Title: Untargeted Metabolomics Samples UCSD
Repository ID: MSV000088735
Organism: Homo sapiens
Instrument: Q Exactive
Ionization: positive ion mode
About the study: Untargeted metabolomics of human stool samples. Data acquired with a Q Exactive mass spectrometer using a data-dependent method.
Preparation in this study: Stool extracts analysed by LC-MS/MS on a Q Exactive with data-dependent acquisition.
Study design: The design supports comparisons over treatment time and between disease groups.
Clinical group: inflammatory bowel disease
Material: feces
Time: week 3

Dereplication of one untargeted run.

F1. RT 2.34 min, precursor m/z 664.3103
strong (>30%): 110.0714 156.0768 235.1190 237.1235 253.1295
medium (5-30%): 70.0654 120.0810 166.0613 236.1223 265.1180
Likely formula C33H41N7O8 ([M+H]+, ion C33H42N7O8+). Class: Polypeptides. Confidence 0.97.
Annotated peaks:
m/z 70.0654 C4H8N+
m/z 110.0714 C5H8N3+
m/z 120.0810 C8H10N+
m/z 156.0768 C6H10N3O2+
m/z 166.0613 C7H8N3O2+
m/z 235.1190 C11H15N4O2+
m/z 237.1235 C12H17N2O3+
m/z 265.1180 C13H17N2O4+
Chance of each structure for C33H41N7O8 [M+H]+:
CC(O)C(N)C(=O)NC(Cc1ccc(O)cc1)C(=O)NC(Cc1ccccc1)C(=O)N1CCCC1C(=O)NC(Cc1cnc[nH]1)C(=O)O (in silico), p=0.21
other, p=0.79

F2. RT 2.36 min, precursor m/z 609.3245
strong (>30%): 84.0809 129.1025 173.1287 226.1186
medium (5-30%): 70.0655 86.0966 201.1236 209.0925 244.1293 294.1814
Likely formula C28H44N6O9 ([M+H]+, ion C28H45N6O9+). Confidence 0.97.
Annotated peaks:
m/z 70.0655 C4H8N+
m/z 84.0809 C5H10N+
m/z 86.0966 C5H12N+
m/z 129.1025 C6H13N2O+
m/z 173.1287 C8H17N2O2+
m/z 201.1236 C9H17N2O3+
m/z 209.0925 C10H13N2O3+
m/z 226.1186 C10H16N3O3+
m/z 244.1293 C10H18N3O4+
m/z 294.1814 C15H24N3O3+

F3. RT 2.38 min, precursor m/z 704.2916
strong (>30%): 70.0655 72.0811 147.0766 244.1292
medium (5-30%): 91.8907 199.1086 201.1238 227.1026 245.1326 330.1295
Likely formula C28H45N7O12S ([M+H]+, ion C28H46N7O12S+). Class: Carboxylic acids and derivatives. Confidence 0.95.
Annotated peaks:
m/z 70.0655 C4H8N+
m/z 72.0811 C4H10N+
m/z 147.0766 C5H11N2O3+
m/z 199.1086 C9H15N2O3+
m/z 201.1238 C9H17N2O3+
m/z 227.1026 C10H15N2O4+
m/z 244.1292 C10H18N3O4+
m/z 330.1295 C13H20N3O7+

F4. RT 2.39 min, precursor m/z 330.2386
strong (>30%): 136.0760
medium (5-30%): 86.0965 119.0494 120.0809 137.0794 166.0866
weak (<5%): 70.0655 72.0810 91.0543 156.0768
Likely formula C16H31N3O4 ([M+H]+, ion C16H32N3O4+). Confidence 0.96.
Annotated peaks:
m/z 70.0655 C4H8N+
m/z 86.0965 C5H12N+
m/z 119.0494 C8H7O+
m/z 120.0809 C8H10N+
m/z 136.0760 C8H10NO+ (C8H22N2O3 lost)
m/z 166.0866 C9H12NO2+ (C7H20N2O2 lost)

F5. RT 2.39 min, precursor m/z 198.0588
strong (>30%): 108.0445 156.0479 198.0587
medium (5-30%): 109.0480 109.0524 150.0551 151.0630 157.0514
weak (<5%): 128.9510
Ion formula C9H12NO2S+; adduct and structure open. Confidence 1.00.
Annotated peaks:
m/z 108.0445 C6H6NO+ (C3H6OS lost)
m/z 109.0524 C6H7NO+•
m/z 150.0551 C8H8NO2+ (CH4S lost)
m/z 156.0479 C7H10NOS+ (C2H2O lost)
m/z 198.0587 C9H12NO2S+ (precursor)

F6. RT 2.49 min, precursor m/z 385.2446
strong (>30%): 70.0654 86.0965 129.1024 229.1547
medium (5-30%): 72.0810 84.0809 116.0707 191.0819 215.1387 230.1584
Likely formula C18H32N4O5 ([M+H]+, ion C18H33N4O5+). Confidence 0.97.
Annotated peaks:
m/z 70.0654 C4H8N+
m/z 72.0810 C4H10N+
m/z 84.0809 C5H10N+
m/z 86.0965 C5H12N+
m/z 116.0707 C5H10NO2+
m/z 129.1024 C6H13N2O+
m/z 191.0819 C10H11N2O2+ (C8H22N2O3 lost)
m/z 215.1387 C10H19N2O3+ (C8H14N2O2 lost)
m/z 229.1547 C11H21N2O3+ (C7H12N2O2 lost)
Chance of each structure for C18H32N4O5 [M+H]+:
CCC(C)C(NC(=O)C(NC(=O)CN)C(C)C)C(=O)N1CCCC1C(=O)O (in silico), p=0.07
CC(C)CC(NC(=O)C(NC(=O)CN)C(C)C)C(=O)N1CCCC1C(=O)O (in silico), p=0.04
other, p=0.89

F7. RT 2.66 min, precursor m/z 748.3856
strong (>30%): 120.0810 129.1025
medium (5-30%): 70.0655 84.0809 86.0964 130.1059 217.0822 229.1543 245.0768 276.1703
Ion formula C35H54N7O11+; adduct and structure open. Class: Polypeptides. Confidence 0.99.
Annotated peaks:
m/z 70.0655 C4H8N+
m/z 84.0809 C5H10N+
m/z 86.0964 C5H12N+
m/z 120.0810 C8H10N+
m/z 129.1025 C6H13N2O+
m/z 217.0822 C8H13N2O5+
m/z 229.1543 C11H21N2O3+
m/z 245.0768 C9H13N2O6+
m/z 276.1703 C15H22N3O2+

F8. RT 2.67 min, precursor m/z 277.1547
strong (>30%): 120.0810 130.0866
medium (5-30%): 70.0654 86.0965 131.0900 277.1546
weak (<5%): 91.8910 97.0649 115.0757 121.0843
Likely formula C15H20N2O3 ([M+H]+, ion C15H21N2O3+). Class: Carboxylic acids and derivatives. Confidence 0.97.
Annotated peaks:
m/z 70.0654 C4H8N+
m/z 86.0965 C5H12N+ (C10H9NO3 lost)
m/z 120.0810 C8H10N+ (C7H11NO3 lost)
m/z 130.0866 C6H12NO2+ (C9H9NO lost)
m/z 277.1546 C15H21N2O3+ (precursor)
Chance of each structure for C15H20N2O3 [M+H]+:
COC(=O)C1CCCN1C(=O)C(N)Cc1ccccc1 (in silico), p=0.14
other, p=0.86

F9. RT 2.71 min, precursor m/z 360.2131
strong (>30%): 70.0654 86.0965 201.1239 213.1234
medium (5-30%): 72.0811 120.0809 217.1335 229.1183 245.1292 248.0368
Likely formula C16H29N3O6 ([M+H]+, ion C16H30N3O6+). Confidence 0.99.
Annotated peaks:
m/z 70.0654 C4H8N+
m/z 72.0811 C4H10N+
m/z 86.0965 C5H12N+
m/z 120.0809 C8H10N+
m/z 201.1239 C9H17N2O3+ (C7H13NO3 lost)
m/z 213.1234 C10H17N2O3+ (C6H13NO3 lost)
m/z 217.1335 C13H17N2O+ (C3H13NO5 lost)
m/z 229.1183 C10H17N2O4+ (C6H13NO2 lost)
m/z 245.1292 C14H17N2O2+ (C2H13NO4 lost)
Chance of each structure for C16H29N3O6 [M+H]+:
Ile-Asp-Ile, CCC(C)C(N)C(=O)NC(CC(=O)O)C(=O)NC(C(=O)O)C(C)CC, p=0.07
Asp-Ile-Ile, CCC(C)C(NC(=O)C(NC(=O)C(N)CC(=O)O)C(C)CC)C(=O)O, p=0.05
other, p=0.88

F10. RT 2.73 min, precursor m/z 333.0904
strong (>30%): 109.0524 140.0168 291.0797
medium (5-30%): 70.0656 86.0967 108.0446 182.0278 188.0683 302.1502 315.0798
Likely formula C16H16N2O4S ([M+H]+, ion C16H17N2O4S+). Class: Thioethers. Confidence 0.97.
Annotated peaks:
m/z 70.0656 C4H8N+
m/z 108.0446 C6H6NO+
m/z 109.0524 C6H7NO+•
m/z 140.0168 C6H6NOS+ (C10H11NO3 lost)
m/z 182.0278 C8H8NO2S+ (C8H9NO2 lost)
m/z 291.0797 C14H15N2O3S+ (C2H2O lost)
m/z 315.0798 C16H15N2O3S+ (H2O lost)

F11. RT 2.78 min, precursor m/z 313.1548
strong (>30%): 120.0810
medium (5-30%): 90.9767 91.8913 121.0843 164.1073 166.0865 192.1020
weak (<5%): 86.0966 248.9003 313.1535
[M+H]+ of C18H20N2O3: Phe-Phe, NC(Cc1ccccc1)C(=O)NC(Cc1ccccc1)C(=O)O, or an isomer much like it. Class: Carboxylic acids and derivatives. Confidence 0.91.
Annotated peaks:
m/z 120.0810 C8H10N+ (C10H11NO3 lost)
m/z 164.1073 C10H14NO+ (C8H7NO2 lost)
m/z 166.0865 C9H12NO2+ (C9H9NO lost)
m/z 192.1020 C11H14NO2+ (C7H7NO lost)
m/z 313.1535 C18H21N2O3+ (precursor)
Chance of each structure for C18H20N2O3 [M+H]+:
Phe-Phe, NC(Cc1ccccc1)C(=O)NC(Cc1ccccc1)C(=O)O, p=0.91
other, p=0.09

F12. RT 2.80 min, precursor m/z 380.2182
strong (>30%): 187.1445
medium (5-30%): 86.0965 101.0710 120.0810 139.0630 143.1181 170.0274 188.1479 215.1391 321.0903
Likely formula C19H29N3O5 ([M+H]+, ion C19H30N3O5+). Class: Polypeptides. Confidence 0.96.
Annotated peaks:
m/z 86.0965 C5H12N+
m/z 101.0710 C4H9N2O+
m/z 120.0810 C8H10N+
m/z 143.1181 C7H15N2O+
m/z 187.1445 C9H19N2O2+ (C10H11NO3 lost)
m/z 215.1391 C10H19N2O3+ (C9H11NO2 lost)
Chance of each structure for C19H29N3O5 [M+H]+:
Thr-Ile-Phe, CCC(C)C(NC(=O)C(N)C(C)O)C(=O)NC(Cc1ccccc1)C(=O)O, p=0.44
Thr-Leu-Phe, CC(C)CC(NC(=O)C(N)C(C)O)C(=O)NC(Cc1ccccc1)C(=O)O, p=0.07
other, p=0.49
